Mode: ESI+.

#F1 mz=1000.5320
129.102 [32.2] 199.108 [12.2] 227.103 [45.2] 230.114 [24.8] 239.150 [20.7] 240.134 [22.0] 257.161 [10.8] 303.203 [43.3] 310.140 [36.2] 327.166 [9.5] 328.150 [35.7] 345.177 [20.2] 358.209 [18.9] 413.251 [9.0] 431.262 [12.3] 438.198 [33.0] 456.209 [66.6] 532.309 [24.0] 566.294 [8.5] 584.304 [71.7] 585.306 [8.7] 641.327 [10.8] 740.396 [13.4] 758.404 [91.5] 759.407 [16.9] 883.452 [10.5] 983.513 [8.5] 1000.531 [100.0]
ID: No annotation. Observed at 145 s.

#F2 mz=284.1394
115.087 [2.7] [C5H11N2O+] 118.065 [1.2] [C8H8N+ from *c1c[nH]c2ccccc12] 125.071 [1.9] [C6H9N2O+] 130.065 [100.0] [C9H8N+ indolylmethyl (quinolinium)] 131.068 [5.5] 132.081 [9.1] [C9H10N+ from *Cc1c[nH]c2ccccc12] 153.066 [2.8] [C7H9N2O2+ from *C1NC(=O)C2CCCN2C1=O] 155.082 [1.5] [C7H11N2O2+ from *C1NC(=O)C2CCCN2C1=O] 159.092 [1.9] [C10H11N2+ tryptophan immonium] 170.060 [13.9] [C11H8NO+] 239.118 [1.4] [C15H15N2O+ (CH3NO lost)] 284.139 [28.4] [C16H18N3O2+ precursor]
ID: [M+H]+ of cyclo(L-Trp-L-Pro) (C16H17N3O2); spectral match. C1(Cc2c[nH]c3ccccc23)NC(=O)C2CCCN2C1=O A positional isomer or stereoisomer could give the same spectrum. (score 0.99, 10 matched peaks). Observed at 181 s.

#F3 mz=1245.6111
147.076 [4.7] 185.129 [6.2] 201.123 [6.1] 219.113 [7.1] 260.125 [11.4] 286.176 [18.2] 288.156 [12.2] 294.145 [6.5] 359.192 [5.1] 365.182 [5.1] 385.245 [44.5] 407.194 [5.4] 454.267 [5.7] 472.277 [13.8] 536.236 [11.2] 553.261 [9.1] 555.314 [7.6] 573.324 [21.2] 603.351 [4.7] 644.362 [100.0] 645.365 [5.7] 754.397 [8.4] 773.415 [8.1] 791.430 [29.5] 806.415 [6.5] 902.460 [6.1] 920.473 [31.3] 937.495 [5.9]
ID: No confident match or formula. Observed at 182 s.

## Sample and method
Sample origin: Streptomyces sp.
Mass spectrometer: Q Exactive
Study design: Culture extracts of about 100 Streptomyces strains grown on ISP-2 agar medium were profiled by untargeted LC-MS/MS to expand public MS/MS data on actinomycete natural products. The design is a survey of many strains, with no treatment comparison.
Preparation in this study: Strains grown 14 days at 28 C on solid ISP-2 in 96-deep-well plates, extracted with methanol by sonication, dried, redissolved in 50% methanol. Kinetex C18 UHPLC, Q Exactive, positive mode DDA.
Time: 14 days
Medium: ISP-2 agar
Extract: methanol
Material: culture extract
Method: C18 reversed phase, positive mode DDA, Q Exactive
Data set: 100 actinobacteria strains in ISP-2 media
